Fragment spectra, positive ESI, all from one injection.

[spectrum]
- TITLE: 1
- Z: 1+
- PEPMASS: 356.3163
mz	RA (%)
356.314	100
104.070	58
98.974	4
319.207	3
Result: The ion is C21H42NO3+. Likely class: Carboxylic acids and derivatives. Elutes at 285 s.
Annotated peaks: m/z 356.314 precursor; m/z 104.070 C4H10NO2+

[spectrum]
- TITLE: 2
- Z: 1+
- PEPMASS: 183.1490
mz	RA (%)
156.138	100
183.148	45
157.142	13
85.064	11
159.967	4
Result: Likely formula C10H18N2O ([M+H]+, ion C10H19N2O+). Elutes at 167 s.
Annotated peaks: m/z 183.148 precursor; m/z 156.138 C9H18NO+ loss of HCN; m/z 85.064 C5H9O+ loss of C5H10N2

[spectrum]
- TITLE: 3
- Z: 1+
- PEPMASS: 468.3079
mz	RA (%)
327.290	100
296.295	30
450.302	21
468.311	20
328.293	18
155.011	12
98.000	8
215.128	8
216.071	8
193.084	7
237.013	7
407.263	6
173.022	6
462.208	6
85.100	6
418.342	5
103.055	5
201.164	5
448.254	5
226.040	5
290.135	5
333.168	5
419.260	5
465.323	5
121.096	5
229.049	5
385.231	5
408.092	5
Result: Level 3: LPE 17:0 | C22H46NO7P | [M+H]+. Elutes at 302 s.
Annotated peaks: m/z 468.311 precursor; m/z 327.290 C20H39O3+; m/z 296.295 C19H38NO+; m/z 290.135 C9H25NO7P+; m/z 215.128 C11H19O4+; m/z 201.164 C15H21+; m/z 155.011 C3H8O5P+; m/z 103.055 C8H7+; m/z 85.100 C6H13+

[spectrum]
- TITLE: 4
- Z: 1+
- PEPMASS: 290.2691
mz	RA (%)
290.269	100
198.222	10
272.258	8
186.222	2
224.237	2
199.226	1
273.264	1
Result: The ion is C16H36NO3+. Likely class: Organonitrogen compounds. Elutes at 224 s.
Annotated peaks: m/z 290.269 precursor; m/z 272.258 C16H34NO2+ loss of H2O; m/z 224.237 C15H30N+ loss of CH6O3; m/z 198.222 C13H28N+ loss of C3H8O3; m/z 186.222 C12H28N+

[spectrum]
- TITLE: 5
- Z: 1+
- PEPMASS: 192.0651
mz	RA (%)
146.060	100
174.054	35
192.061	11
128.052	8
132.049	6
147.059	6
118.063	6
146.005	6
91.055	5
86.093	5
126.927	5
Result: Likely formula C10H9NO3 ([M+H]+, ion C10H10NO3+). Elutes at 138 s.
Annotated peaks: m/z 174.054 C10H8NO2+ loss of H2O; m/z 146.060 C9H8NO+ loss of CH2O2; m/z 91.055 C7H7+

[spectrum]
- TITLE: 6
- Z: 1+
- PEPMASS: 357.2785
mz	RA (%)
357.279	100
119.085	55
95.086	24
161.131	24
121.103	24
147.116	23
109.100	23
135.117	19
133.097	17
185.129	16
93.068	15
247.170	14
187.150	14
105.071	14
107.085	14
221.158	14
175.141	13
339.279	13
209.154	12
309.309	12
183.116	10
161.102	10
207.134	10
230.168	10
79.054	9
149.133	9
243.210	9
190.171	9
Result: The ion is C24H37O2+. Elutes at 231 s.
Annotated peaks: m/z 357.279 precursor; m/z 247.170 C16H23O2+; m/z 243.210 C18H27+; m/z 209.154 C13H21O2+; m/z 190.171 C14H22+•; m/z 183.116 C14H15+; m/z 149.133 C11H17+; m/z 147.116 C11H15+; m/z 135.117 C10H15+; m/z 119.085 C9H11+; m/z 109.100 C8H13+; m/z 107.085 C8H11+; m/z 105.071 C8H9+; m/z 95.086 C7H11+; m/z 79.054 C6H7+

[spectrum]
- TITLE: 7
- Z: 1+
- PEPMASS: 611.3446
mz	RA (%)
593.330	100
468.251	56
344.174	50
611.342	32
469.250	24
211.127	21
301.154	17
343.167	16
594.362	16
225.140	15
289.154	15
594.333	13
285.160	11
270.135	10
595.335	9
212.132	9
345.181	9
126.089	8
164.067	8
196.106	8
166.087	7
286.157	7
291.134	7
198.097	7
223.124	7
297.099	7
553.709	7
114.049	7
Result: Likely formula C33H46N4O7 ([M+H]+, ion C33H47N4O7+). Likely class: Tetrapyrroles and derivatives. Elutes at 172 s.
Annotated peaks: m/z 611.342 precursor; m/z 593.330 C33H45N4O6+ loss of H2O; m/z 469.250 C30H33N2O3+; m/z 345.181 C19H25N2O4+; m/z 344.174 C22H22N3O+; m/z 301.154 C17H21N2O3+; m/z 291.134 C15H19N2O4+; m/z 289.154 C16H21N2O3+; m/z 286.157 C21H20N+; m/z 285.160 C17H21N2O2+; m/z 270.135 C13H20NO5+; m/z 225.140 C15H17N2+; m/z 223.124 C15H15N2+; m/z 198.097 C6H16NO6+; m/z 166.087 C9H12NO2+; m/z 164.067 C4H10N3O4+

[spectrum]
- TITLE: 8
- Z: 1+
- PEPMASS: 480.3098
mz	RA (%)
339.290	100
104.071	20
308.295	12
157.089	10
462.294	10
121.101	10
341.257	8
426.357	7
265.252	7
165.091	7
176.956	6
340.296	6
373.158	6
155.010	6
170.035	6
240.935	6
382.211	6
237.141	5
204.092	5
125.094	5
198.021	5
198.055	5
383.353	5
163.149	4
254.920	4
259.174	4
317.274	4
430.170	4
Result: Fragments are those of a lysophosphatidylethanolamine. Mass fits LPE 18:1, C23H46NO7P, as [M+H]+. Elutes at 292 s.
Annotated peaks: m/z 339.290 C21H39O3+; m/z 308.295 C20H38NO+; m/z 265.252 C18H33O+; m/z 165.091 C10H13O2+; m/z 157.089 C11H11N+•; m/z 155.010 C3H8O5P+; m/z 121.101 C9H13+; m/z 104.071 C4H10NO2+
